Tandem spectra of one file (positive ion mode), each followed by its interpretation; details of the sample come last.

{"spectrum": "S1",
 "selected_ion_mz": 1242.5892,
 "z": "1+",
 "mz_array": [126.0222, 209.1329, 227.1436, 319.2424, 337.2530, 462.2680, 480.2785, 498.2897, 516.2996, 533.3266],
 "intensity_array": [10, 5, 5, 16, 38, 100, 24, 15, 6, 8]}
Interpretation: No confident match or formula. RT 2.7 min.

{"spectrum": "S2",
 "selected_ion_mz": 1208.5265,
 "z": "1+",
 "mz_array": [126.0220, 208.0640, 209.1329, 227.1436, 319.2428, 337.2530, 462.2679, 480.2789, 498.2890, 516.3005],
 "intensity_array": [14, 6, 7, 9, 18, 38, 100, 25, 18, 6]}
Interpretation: Not annotated. RT 2.7 min.

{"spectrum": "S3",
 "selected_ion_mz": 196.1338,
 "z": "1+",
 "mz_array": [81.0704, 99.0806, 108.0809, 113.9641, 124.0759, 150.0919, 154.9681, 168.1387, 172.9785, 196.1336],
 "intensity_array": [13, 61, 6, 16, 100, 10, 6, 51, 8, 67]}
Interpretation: Composition C11H18NO2+; not identified further. Confidence 0.98. RT 2.8 min.
Peak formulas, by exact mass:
  81.0704 C6H9+
  99.0806 C6H11O+ loss of C5H7NO
  108.0809 C7H10N+ loss of C4H8O2
  124.0759 C7H10NO+ loss of C4H8O
  150.0919 C9H12NO+ loss of C2H6O
  168.1387 C10H18NO+ loss of CO
  196.1336 precursor

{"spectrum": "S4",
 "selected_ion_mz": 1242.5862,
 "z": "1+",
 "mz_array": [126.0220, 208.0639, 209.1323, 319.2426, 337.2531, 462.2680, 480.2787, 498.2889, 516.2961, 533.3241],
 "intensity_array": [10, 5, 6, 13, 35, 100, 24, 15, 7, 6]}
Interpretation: No confident match or formula. RT 2.8 min.

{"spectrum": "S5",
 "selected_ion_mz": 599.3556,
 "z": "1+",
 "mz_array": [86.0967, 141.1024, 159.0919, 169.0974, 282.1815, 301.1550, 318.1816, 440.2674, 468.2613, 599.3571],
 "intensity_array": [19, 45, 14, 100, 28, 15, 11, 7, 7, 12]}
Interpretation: Ion C31H47N6O6+, likely [M+H]+ of C31H46N6O6; structure open. Likely class: Polypeptides. Confidence 0.98. RT 2.8 min.
Peak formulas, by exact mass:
  86.0967 C5H12N+
  141.1024 C7H13N2O+
  159.0919 C10H11N2+
  169.0974 C8H13N2O2+
  282.1815 C14H24N3O3+
  301.1550 C17H21N2O3+
  318.1816 C17H24N3O3+
  440.2674 C24H34N5O3+
  468.2613 C25H34N5O4+
  599.3571 precursor

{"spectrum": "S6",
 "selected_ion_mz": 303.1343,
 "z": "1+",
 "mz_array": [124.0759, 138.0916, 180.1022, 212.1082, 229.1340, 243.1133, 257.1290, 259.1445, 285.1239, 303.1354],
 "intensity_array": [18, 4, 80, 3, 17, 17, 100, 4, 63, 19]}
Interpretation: Ion C16H19N2O4+, likely [M+H]+ of C16H18N2O4; structure open. Confidence 0.93. RT 2.8 min.
Peak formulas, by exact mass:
  124.0759 C7H10NO+
  138.0916 C8H12NO+
  180.1022 C10H14NO2+
  229.1340 C14H17N2O+ loss of C2H2O3
  243.1133 C14H15N2O2+ loss of C2H4O2
  257.1290 C15H17N2O2+ loss of CH2O2
  285.1239 C16H17N2O3+ loss of H2O
  303.1354 precursor
Structure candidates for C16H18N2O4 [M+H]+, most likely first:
  0.17 C=CC1=C(C)C(=CC2=C(C)C(CCC(=O)O)C(=O)N2)NC1=O
  0.83 something else

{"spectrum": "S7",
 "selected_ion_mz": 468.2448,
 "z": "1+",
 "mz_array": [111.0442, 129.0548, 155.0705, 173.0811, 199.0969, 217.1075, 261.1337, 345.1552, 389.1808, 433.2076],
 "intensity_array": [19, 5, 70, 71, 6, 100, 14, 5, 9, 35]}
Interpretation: Ion C20H38NO11+, likely [M+NH4]+ of C20H34O11; structure open. Likely class: Carboxylic acids and derivatives. Confidence 0.97. RT 2.8 min.
Peak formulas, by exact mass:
  111.0442 C6H7O2+
  129.0548 C6H9O3+
  155.0705 C8H11O3+
  173.0811 C8H13O4+
  199.0969 C10H15O4+
  217.1075 C10H17O5+
  261.1337 C12H21O6+
  389.1808 C18H29O9+ loss of C2H9NO2
  433.2076 C20H33O10+ loss of H2O + NH3
Structure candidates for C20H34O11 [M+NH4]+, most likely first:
  0.07 O=C(O)CCCCC(=O)OCCOCCOCCOCCOC(=O)CCCCC(=O)O
  0.05 O=C(CCCCC(=O)OCCOCCOC(=O)CCCCC(=O)OCCO)OCCO (in silico)
  0.88 something else

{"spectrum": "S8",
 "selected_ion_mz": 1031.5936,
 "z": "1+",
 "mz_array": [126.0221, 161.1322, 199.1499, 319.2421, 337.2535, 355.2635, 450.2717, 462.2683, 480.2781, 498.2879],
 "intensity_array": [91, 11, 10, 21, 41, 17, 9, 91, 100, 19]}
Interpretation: Composition C52H91N2O14S2+; not identified further. Likely class: Steroids and steroid derivatives. Confidence 1.00. RT 2.8 min.
Peak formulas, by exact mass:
  126.0221 C2H8NO3S+
  161.1322 C12H17+
  355.2635 C24H35O2+
  462.2683 C26H40NO4S+
Structure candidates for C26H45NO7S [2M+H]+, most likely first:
  0.30 taurohyocholic acid, CC(CCC(=O)NCCS(=O)(=O)O)C1CCC2C3C(O)C(O)C4CC(O)CCC4(C)C3CCC12C
  0.70 something else

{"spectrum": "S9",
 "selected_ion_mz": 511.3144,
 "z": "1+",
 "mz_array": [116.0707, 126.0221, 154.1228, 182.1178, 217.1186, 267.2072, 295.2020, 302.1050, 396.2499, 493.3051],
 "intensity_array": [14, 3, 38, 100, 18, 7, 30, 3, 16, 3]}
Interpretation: Ion C25H43N4O7+, likely [M+H]+ of C25H42N4O7; structure open. Likely class: Polypeptides. Confidence 0.92. RT 2.9 min.
Peak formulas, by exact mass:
  116.0707 C5H10NO2+
  154.1228 C9H16NO+
  182.1178 C10H16NO2+
  217.1186 C9H17N2O4+
  267.2072 C15H27N2O2+
  295.2020 C16H27N2O3+
  396.2499 C20H34N3O5+

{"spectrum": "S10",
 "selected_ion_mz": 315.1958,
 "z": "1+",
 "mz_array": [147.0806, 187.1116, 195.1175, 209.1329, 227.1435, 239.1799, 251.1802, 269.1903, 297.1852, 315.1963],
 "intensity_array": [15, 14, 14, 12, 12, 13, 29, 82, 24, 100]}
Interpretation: Level 3: related to the [M+H-H2O]+ ion of 7-hydroxy-1,4a-dimethyl-9-oxo-7-propan-2-yl-2,3,4,4b,5,6,10,10a-octahydrophenanthrene-1-carboxylic acid, CC(C)C1(O)C=C2C(=O)CC3C(C)(C(=O)O)CCCC3(C)C2CC1, with -H2 (-2.0157 Da). (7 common, 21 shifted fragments) Ion formula C20H27O3+. The scaffold is a hypothesis. RT 2.9 min.
Peak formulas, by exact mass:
  147.0806 C10H11O+
  187.1116 C13H15O+
  195.1175 C15H15+
  209.1329 C16H17+
  227.1435 C16H19O+ loss of C4H8O2
  251.1802 C19H23+ loss of CH2O2 + H2O
  269.1903 C19H25O+ loss of CH2O2
  297.1852 C20H25O2+ loss of H2O
  315.1963 precursor

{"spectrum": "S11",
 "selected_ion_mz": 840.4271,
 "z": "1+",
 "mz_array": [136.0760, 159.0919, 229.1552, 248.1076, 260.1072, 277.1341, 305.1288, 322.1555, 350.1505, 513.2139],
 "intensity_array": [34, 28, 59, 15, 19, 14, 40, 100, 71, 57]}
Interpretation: Ion C45H58N7O9+, likely [M+H]+ of C45H57N7O9; structure open. Confidence 0.96. RT 2.9 min.
Peak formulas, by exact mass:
  136.0760 C8H10NO+
  159.0919 C10H11N2+
  229.1552 C11H21N2O3+
  248.1076 C17H14NO+
  260.1072 C18H14NO+
  277.1341 C18H17N2O+
  305.1288 C19H17N2O2+
  322.1555 C19H20N3O2+
  350.1505 C20H20N3O3+

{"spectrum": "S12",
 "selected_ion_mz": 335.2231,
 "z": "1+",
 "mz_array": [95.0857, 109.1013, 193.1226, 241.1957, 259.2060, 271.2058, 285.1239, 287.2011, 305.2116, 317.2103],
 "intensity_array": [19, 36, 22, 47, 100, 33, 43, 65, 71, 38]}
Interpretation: Composition C20H31O4+; not identified further. Confidence 1.00. RT 2.9 min.
Peak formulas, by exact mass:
  95.0857 C7H11+
  109.1013 C8H13+
  193.1226 C12H17O2+
  241.1957 C18H25+ loss of C2H6O4
  259.2060 C18H27O+ loss of C2H4O3
  271.2058 C19H27O+ loss of CH2O2 + H2O
  287.2011 C19H27O2+ loss of CH4O2
  305.2116 C19H29O3+ loss of CH2O
  317.2103 C20H29O3+ loss of H2O

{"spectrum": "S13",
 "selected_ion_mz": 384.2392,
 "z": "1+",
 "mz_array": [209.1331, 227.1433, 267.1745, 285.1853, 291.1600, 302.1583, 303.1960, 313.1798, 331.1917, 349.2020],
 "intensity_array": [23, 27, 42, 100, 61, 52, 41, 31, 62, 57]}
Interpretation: Ion C20H34NO6+, likely [M+NH4]+ of C20H30O6; structure open. Confidence 0.93. RT 2.9 min.
Peak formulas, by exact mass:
  209.1331 C16H17+
  267.1745 C19H23O+
  285.1853 C19H25O2+ loss of CH9NO4
  291.1600 C17H23O4+ loss of C3H11NO2
  303.1960 C19H27O3+ loss of CH7NO3
  313.1798 C20H25O3+ loss of H9NO3
  331.1917 C20H27O4+ loss of 2 H2O + NH3
  349.2020 C20H29O5+ loss of H2O + NH3

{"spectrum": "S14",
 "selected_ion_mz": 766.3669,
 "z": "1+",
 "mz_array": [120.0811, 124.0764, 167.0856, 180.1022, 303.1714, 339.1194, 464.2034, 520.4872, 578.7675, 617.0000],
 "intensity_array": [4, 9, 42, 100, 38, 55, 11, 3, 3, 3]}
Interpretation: Unknown. RT 2.9 min.

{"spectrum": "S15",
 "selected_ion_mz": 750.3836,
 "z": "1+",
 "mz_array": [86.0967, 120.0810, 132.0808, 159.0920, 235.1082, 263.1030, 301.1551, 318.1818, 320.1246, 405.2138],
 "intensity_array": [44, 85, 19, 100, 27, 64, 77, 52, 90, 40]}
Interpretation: Ion C38H52N7O9+, likely [M+H]+ of C38H51N7O9; structure open. Confidence 0.95. RT 3.1 min.
Peak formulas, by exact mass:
  86.0967 C5H12N+
  120.0810 C8H10N+
  132.0808 C9H10N+
  159.0920 C10H11N2+
  235.1082 C12H15N2O3+
  263.1030 C13H15N2O4+
  301.1551 C17H21N2O3+
  318.1818 C17H24N3O3+

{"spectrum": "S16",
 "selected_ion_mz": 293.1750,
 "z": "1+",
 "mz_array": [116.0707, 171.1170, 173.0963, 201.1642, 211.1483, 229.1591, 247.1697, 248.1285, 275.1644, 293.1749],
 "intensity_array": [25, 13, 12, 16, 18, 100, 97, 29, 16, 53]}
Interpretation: Ion C17H25O4+, likely [M+H]+ of C17H24O4; structure open. Confidence 0.93. RT 3.1 min.
Peak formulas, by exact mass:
  171.1170 C13H15+
  173.0963 C12H13O+
  201.1642 C15H21+ loss of C2H4O4
  211.1483 C16H19+ loss of CH6O4
  229.1591 C16H21O+ loss of CH2O2 + H2O
  247.1697 C16H23O2+ loss of CH2O2
  275.1644 C17H23O3+ loss of H2O
  293.1749 precursor
Structure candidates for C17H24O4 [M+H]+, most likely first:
  0.40 Aquilarabietic acid K, CC1(C(=O)O)CCCC2(C)C3CCC(=O)CC3C(=O)CC12
  0.06 CC1(C(=O)O)CCCC2(C)C1CCC13OC1C(=O)CCC23
  0.05 CC1(C(=O)O)CCCC2(C)C1CCC1=CC(=O)CCC12O
  0.49 something else

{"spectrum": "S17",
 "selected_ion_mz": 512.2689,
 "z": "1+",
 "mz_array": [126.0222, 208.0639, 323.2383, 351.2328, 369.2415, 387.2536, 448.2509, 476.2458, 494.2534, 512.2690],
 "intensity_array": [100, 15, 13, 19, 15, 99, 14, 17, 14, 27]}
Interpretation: Level 3: related to the [M+H-2H2O]+ ion of taurohyocholic acid, CC(CCC(=O)NCCS(=O)(=O)O)C1CCC2C3C(O)C(O)C4CC(O)CCC4(C)C3CCC12C, with +O2 (+31.9898 Da). (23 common, 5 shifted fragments) Ion formula C26H42NO7S+. The formula is firmer than the structure. RT 3.1 min.
Peak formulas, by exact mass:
  126.0222 C2H8NO3S+
  208.0639 C7H14NO4S+
  351.2328 C24H31O2+
  369.2415 C24H33O3+
  387.2536 C24H35O4+
  512.2690 precursor

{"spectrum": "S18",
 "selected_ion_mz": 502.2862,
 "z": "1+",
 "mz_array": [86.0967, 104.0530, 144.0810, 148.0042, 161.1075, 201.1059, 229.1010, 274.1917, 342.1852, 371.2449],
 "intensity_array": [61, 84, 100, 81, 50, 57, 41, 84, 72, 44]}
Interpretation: Ion C26H40N5O3S+, likely [M+H]+ of C26H39N5O3S; structure open. Likely class: Carboxylic acids and derivatives. Confidence 0.98. RT 3.1 min.
Peak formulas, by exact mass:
  86.0967 C5H12N+
  104.0530 C4H10NS+
  144.0810 C10H10N+
  161.1075 C10H13N2+
  201.1059 C9H17N2OS+
  274.1917 C16H24N3O+
  371.2449 C21H31N4O2+
Structure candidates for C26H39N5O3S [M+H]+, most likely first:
  0.12 CCC(C)C(NC(=O)C1CCCN1C(=O)C(N)CCSC)C(=O)NCCc1c[nH]c2ccccc12 (in silico)
  0.06 CSCCC(N)C(=O)N1CCCC1C(=O)NC(CC(C)C)C(=O)NCCc1c[nH]c2ccccc12 (in silico)
  0.82 something else

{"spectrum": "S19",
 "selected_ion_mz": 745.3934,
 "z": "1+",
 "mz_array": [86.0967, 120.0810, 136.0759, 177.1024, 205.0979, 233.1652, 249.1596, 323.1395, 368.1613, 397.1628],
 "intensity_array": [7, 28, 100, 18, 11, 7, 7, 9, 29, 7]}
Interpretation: Ion C40H53N6O8+, likely [M+H]+ of C40H52N6O8; structure open. Likely class: Carboxylic acids and derivatives. Confidence 0.98. RT 3.2 min.
Peak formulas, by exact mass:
  86.0967 C5H12N+
  120.0810 C8H10N+
  136.0759 C8H10NO+
  177.1024 C10H13N2O+
  205.0979 C11H13N2O2+
  233.1652 C14H21N2O+
  249.1596 C14H21N2O2+
  323.1395 C19H19N2O3+
  368.1613 C20H22N3O4+

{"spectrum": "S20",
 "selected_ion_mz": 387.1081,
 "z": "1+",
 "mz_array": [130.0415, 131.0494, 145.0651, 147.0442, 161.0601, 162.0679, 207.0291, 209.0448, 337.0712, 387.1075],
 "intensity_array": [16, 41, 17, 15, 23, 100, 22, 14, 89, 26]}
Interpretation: Level 2: Cleomiscosin A | C20H18O8 | [M+H]+ | COc1cc(C2Oc3c(OC)cc4ccc(=O)oc4c3OC2CO)ccc1O. (Coumarinolignans). RT 3.2 min.
Peak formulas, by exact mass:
  130.0415 C9H6O+•
  131.0494 C9H7O+
  145.0651 C10H9O+
  147.0442 C9H7O2+
  161.0601 C10H9O2+
  162.0679 C10H10O2+•
  207.0291 C10H7O5+
  209.0448 C10H9O5+
  337.0712 C19H13O6+ loss of CH6O2
  387.1075 precursor

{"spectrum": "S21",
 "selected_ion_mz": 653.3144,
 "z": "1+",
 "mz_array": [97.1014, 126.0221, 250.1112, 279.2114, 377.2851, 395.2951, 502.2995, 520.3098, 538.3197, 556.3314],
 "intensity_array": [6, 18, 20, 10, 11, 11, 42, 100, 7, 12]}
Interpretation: Not annotated. RT 3.2 min.

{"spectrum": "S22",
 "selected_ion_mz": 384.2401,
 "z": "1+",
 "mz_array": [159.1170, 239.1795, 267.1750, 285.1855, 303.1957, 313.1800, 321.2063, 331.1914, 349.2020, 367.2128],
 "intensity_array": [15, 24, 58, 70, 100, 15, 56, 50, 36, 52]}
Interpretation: Ion C20H34NO6+, likely [M+NH4]+ of C20H30O6; structure open. Confidence 0.97. RT 3.3 min.
Peak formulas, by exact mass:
  159.1170 C12H15+
  239.1795 C18H23+
  267.1750 C19H23O+
  285.1855 C19H25O2+ loss of CH9NO4
  303.1957 C19H27O3+ loss of CH7NO3
  313.1800 C20H25O3+ loss of H9NO3
  321.2063 C19H29O4+ loss of CH5NO2
  331.1914 C20H27O4+ loss of 2 H2O + NH3
  349.2020 C20H29O5+ loss of H2O + NH3
  367.2128 C20H31O6+ loss of NH3

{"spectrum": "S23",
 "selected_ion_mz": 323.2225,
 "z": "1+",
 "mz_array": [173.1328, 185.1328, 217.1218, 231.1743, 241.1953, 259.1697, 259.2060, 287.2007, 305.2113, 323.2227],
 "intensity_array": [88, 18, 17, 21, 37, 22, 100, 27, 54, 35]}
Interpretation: Composition C19H31O4+; not identified further. Confidence 0.99. RT 3.3 min.
Peak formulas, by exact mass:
  173.1328 C13H17+
  231.1743 C16H23O+ loss of C3H8O3
  241.1953 C18H25+ loss of CH6O4
  259.1697 C17H23O2+ loss of C2H8O2
  259.2060 C18H27O+ loss of CH2O2 + H2O
  287.2007 C19H27O2+ loss of 2 H2O
  305.2113 C19H29O3+ loss of H2O
  323.2227 precursor

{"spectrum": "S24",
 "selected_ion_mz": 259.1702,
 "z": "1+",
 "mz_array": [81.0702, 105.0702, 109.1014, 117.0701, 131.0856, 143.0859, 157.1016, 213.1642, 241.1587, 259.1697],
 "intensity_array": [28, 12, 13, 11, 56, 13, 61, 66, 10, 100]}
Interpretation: Composition C17H23O2+; not identified further. Confidence 1.00. Possibly an in-source product of S23. RT 3.3 min.
Peak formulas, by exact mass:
  81.0702 C6H9+
  105.0702 C8H9+
  109.1014 C8H13+
  117.0701 C9H9+
  131.0856 C10H11+
  143.0859 C11H11+
  157.1016 C12H13+
  213.1642 C16H21+ loss of CH2O2
  241.1587 C17H21O+ loss of H2O
  259.1697 precursor

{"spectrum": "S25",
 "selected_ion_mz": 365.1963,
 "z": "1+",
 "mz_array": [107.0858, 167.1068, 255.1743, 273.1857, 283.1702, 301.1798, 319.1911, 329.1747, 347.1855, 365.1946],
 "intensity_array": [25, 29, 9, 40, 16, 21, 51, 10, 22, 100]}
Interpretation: Ion C20H29O6+, likely [M+H]+ of C20H28O6; structure open. Confidence 0.93. RT 3.3 min.
Peak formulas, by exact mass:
  107.0858 C8H11+
  167.1068 C10H15O2+
  255.1743 C18H23O+
  273.1857 C18H25O2+ loss of C2H4O4
  283.1702 C19H23O2+ loss of CH6O4
  301.1798 C19H25O3+ loss of CH2O2 + H2O
  319.1911 C19H27O4+ loss of CH2O2
  329.1747 C20H25O4+ loss of 2 H2O
  347.1855 C20H27O5+ loss of H2O
  365.1946 precursor

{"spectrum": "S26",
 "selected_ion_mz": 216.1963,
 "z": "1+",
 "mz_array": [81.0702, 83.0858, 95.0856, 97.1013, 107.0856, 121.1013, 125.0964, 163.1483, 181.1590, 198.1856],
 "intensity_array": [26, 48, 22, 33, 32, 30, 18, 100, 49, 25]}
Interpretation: Composition C12H26NO2+; not identified further. Confidence 1.00. RT 3.3 min.
Peak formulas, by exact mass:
  81.0702 C6H9+
  83.0858 C6H11+
  95.0856 C7H11+
  97.1013 C7H13+
  107.0856 C8H11+
  121.1013 C9H13+ loss of C3H13NO2
  163.1483 C12H19+ loss of 2 H2O + NH3
  181.1590 C12H21O+ loss of H2O + NH3
  198.1856 C12H24NO+ loss of H2O

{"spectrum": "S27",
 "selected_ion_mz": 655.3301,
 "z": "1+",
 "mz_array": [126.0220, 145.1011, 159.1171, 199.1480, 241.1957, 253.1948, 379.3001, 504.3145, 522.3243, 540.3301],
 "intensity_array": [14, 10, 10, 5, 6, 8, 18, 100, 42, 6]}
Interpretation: Ion C29H55N2O10S2+, likely [M+NH4]+ of C29H51NO10S2; structure open. Likely class: Steroids and steroid derivatives. Confidence 0.93. RT 3.4 min.
Peak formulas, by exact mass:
  126.0220 C2H8NO3S+
  145.1011 C11H13+
  159.1171 C12H15+
  199.1480 C15H19+
  241.1957 C18H25+
  253.1948 C19H25+
Structure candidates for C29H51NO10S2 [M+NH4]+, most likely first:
  0.12 CC(CCCC(C)C1CCC2C3C(O)CC4CC(OS(=O)(=O)O)CCC4(C)C3CC(O)C12C)C(=O)NCCS(=O)(=O)O (in silico)
  0.05 CC(CCCC(C)C1CCC2C3C(OS(=O)(=O)O)CC4CC(O)CCC4(C)C3CC(O)C12C)C(=O)NCCS(=O)(=O)O (in silico)
  0.83 something else

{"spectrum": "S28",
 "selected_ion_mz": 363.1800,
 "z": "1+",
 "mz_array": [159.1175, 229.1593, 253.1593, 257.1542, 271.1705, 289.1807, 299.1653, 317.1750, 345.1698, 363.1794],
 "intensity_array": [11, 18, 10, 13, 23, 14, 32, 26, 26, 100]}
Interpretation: Ion C20H27O6+, likely [M+H]+ of C20H26O6; structure open. Confidence 0.88. RT 3.4 min.
Peak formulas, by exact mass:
  159.1175 C12H15+
  229.1593 C16H21O+
  253.1593 C18H21O+
  257.1542 C17H21O2+
  271.1705 C18H23O2+ loss of C2H4O4
  289.1807 C18H25O3+ loss of C2H2O3
  299.1653 C19H23O3+ loss of CH2O2 + H2O
  317.1750 C19H25O4+ loss of CH2O2
  345.1698 C20H25O5+ loss of H2O
  363.1794 precursor

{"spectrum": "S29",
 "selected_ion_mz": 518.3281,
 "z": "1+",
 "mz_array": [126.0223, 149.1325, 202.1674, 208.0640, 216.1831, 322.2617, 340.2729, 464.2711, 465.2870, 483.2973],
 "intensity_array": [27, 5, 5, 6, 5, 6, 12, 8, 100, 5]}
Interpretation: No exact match. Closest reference: Taurochenodeoxycholic acid, CC(CCC(=O)NCCS(=O)(=O)O)C1CCC2C3C(O)CC4CC(O)CCC4(C)C3CCC12C ([M+NH4]+ 517.3306), shifted by +0.9952 (+N -CH). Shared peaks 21, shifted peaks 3. So [M+NH4]+ of C25H44N2O6S. The scaffold is a hypothesis. RT 3.4 min.
Peak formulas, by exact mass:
  126.0223 C2H8NO3S+
  149.1325 C11H17+
  208.0640 C7H14NO4S+

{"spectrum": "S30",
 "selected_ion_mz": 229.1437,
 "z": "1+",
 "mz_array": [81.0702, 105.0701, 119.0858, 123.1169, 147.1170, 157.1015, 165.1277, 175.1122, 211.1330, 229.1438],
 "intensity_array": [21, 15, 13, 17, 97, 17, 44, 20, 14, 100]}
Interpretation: C12H20O4, [M+H]+: FA 12:2;O2 or an isomer (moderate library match). RT 3.4 min.
Peak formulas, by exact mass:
  81.0702 C6H9+
  105.0701 C8H9+
  119.0858 C9H11+
  123.1169 C9H15+
  147.1170 C11H15+ loss of CH6O4
  157.1015 C12H13+ loss of H8O4
  165.1277 C11H17O+ loss of CH2O2 + H2O
  175.1122 C12H15O+ loss of 3 H2O
  229.1438 precursor

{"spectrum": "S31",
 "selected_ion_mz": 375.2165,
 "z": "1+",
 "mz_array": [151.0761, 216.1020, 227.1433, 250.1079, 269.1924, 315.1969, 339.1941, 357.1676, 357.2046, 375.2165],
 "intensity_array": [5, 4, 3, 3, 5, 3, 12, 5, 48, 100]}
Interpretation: Composition C20H32NaO5+; not identified further. Confidence 1.00. RT 3.4 min.
Peak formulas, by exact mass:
  151.0761 C9H11O2+
  315.1969 C20H27O3+ loss of H5NaO2
  357.2046 C20H30NaO4+ loss of H2O
  375.2165 precursor
Structure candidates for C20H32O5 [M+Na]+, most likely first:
  0.15 PGI2, CCCCCC(O)C=CC1C(O)CC2OC(=CCCCC(=O)O)CC21
  0.10 PGD2 (LMFA03010004), CCCCCC(O)C=CC1C(=O)CC(O)C1CC=CCCCC(=O)O
  0.75 something else

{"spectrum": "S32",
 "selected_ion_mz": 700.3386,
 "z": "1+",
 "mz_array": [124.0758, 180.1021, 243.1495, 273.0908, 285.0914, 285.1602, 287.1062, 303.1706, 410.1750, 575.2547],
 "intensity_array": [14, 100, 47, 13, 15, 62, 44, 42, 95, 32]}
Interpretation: Ion C35H50N5O8S+, likely [M+H]+ of C35H49N5O8S; structure open. Likely class: Tetrapyrroles and derivatives. Confidence 0.92. RT 3.5 min.
Peak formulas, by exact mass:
  124.0758 C7H10NO+
  180.1021 C10H14NO2+
  243.1495 C15H19N2O+
  303.1706 C17H23N2O3+
  410.1750 C19H28N3O5S+
  575.2547 C28H39N4O7S+
Structure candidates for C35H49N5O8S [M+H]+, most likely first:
  0.06 CCC1=C(C)C(Cc2[nH]c(Cc3[nH]c(CC4NC(=O)C(C)=C4CC)c(C)c3CCC(=O)O)c(CCC(=O)NCCS(=O)(=O)O)c2C)NC1=O (in silico)
  0.05 CCC1=C(C)C(Cc2[nH]c(Cc3[nH]c(CC4NC(=O)C(C)=C4CC)c(C)c3CCC(=O)NCCS(=O)(=O)O)c(CCC(=O)O)c2C)NC1=O (in silico)
  0.89 something else

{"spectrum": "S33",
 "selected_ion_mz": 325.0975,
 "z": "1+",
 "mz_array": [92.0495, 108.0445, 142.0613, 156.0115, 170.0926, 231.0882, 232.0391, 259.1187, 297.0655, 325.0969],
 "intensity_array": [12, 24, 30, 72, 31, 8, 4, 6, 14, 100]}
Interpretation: Ion C13H17N4O4S+, likely [M+H]+ of C13H16N4O4S; structure open. Likely class: Benzene and substituted derivatives. Confidence 1.00. RT 3.5 min.
Peak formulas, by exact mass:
  92.0495 C6H6N+
  108.0445 C6H6NO+
  142.0613 C5H8N3O2+
  156.0115 C6H6NO2S+
  170.0926 C7H12N3O2+
  231.0882 C11H11N4O2+ loss of C2H6O2S
  232.0391 C7H10N3O4S+ loss of C6H7N
  259.1187 C13H15N4O2+ loss of H2O2S
  297.0655 C11H13N4O4S+ loss of C2H4
  325.0969 precursor
Structure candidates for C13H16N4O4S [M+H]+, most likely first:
  0.09 CCOc1nc(NS(=O)(=O)c2ccc(N)cc2)cc(OC)n1 (in silico)
  0.05 CCOc1cc(NS(=O)(=O)c2ccc(N)cc2)nc(OC)n1 (in silico)
  0.03 CCOc1cc(OC)nc(NS(=O)(=O)c2ccc(N)cc2)n1 (in silico)
  0.83 something else

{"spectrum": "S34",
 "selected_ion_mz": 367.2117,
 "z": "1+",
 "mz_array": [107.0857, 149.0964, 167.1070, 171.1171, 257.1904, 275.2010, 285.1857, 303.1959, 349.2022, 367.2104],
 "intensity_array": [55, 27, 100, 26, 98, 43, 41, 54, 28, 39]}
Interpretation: Composition C20H31O6+; not identified further. Confidence 1.00. RT 3.5 min.
Peak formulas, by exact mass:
  107.0857 C8H11+
  149.0964 C10H13O+
  167.1070 C10H15O2+
  171.1171 C13H15+
  257.1904 C18H25O+
  275.2010 C18H27O2+ loss of C2H4O4
  285.1857 C19H25O2+ loss of CH6O4
  303.1959 C19H27O3+ loss of CH2O2 + H2O
  349.2022 C20H29O5+ loss of H2O
  367.2104 precursor

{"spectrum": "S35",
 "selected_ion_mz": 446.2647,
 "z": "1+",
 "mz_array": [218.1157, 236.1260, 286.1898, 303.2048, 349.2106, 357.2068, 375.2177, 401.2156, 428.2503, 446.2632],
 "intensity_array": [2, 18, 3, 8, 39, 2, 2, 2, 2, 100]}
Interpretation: Ion C22H37N3NaO5+, likely [M+Na]+ of C22H37N3O5; structure open. Confidence 0.91. RT 3.6 min.
Peak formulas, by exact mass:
  218.1157 C11H17NNaO2+
  236.1260 C11H19NNaO3+
  286.1898 C15H25N3NaO+
  303.2048 C16H28N2NaO2+
  349.2106 C17H30N2NaO4+ loss of C5H7NO
  446.2632 precursor

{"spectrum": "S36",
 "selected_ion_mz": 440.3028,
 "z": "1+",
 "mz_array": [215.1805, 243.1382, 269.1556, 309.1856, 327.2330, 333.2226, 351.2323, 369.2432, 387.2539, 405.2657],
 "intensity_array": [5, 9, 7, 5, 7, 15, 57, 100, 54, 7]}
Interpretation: Ion C24H42NO6+, likely [M+NH4]+ of C24H38O6; structure open. Likely class: Steroids and steroid derivatives. Confidence 0.94. RT 3.6 min.
Peak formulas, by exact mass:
  215.1805 C16H23+
  309.1856 C21H25O2+
  327.2330 C22H31O2+
  351.2323 C24H31O2+ loss of H11NO4
  369.2432 C24H33O3+ loss of H9NO3
  387.2539 C24H35O4+ loss of 2 H2O + NH3
  405.2657 C24H37O5+ loss of H2O + NH3
Structure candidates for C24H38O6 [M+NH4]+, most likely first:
  0.08 CC(CCC(=O)O)C1CCC2C3C(=O)C(O)C4CC(O)CCC4(C)C3CC(O)C12C
  0.05 CC(CCC(=O)O)C1CCC2C3C(O)CC4CC(O)CCC4(C)C3C(O)C(=O)C12C
  0.87 something else

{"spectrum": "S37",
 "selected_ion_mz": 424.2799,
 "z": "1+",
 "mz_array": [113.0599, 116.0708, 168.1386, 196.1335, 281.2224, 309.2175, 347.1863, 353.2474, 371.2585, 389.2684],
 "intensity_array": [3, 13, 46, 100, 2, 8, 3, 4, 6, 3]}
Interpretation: Ion C22H38N3O5+, likely [M+H]+ of C22H37N3O5; structure open. Confidence 0.94. RT 3.6 min.
Peak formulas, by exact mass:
  116.0708 C5H10NO2+
  168.1386 C10H18NO+
  196.1335 C11H18NO2+
  309.2175 C17H29N2O3+

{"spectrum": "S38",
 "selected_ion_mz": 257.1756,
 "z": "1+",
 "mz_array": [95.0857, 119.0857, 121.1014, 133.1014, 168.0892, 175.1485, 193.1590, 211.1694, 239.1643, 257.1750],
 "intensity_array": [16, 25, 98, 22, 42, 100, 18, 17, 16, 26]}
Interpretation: Ion C14H25O4+, likely [M+H]+ of C14H24O4; structure open. Confidence 0.91. RT 3.6 min.
Peak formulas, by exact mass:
  95.0857 C7H11+
  119.0857 C9H11+
  121.1014 C9H13+
  133.1014 C10H13+
  175.1485 C13H19+ loss of CH6O4
  193.1590 C13H21O+ loss of CH2O2 + H2O
  211.1694 C13H23O2+ loss of CH2O2
  239.1643 C14H23O3+ loss of H2O
  257.1750 precursor

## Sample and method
Sample origin: Mus musculus
Acquired on: Q Exactive
Material: feces
Dataset: IHCair BSH mouse fecal QE
Tags: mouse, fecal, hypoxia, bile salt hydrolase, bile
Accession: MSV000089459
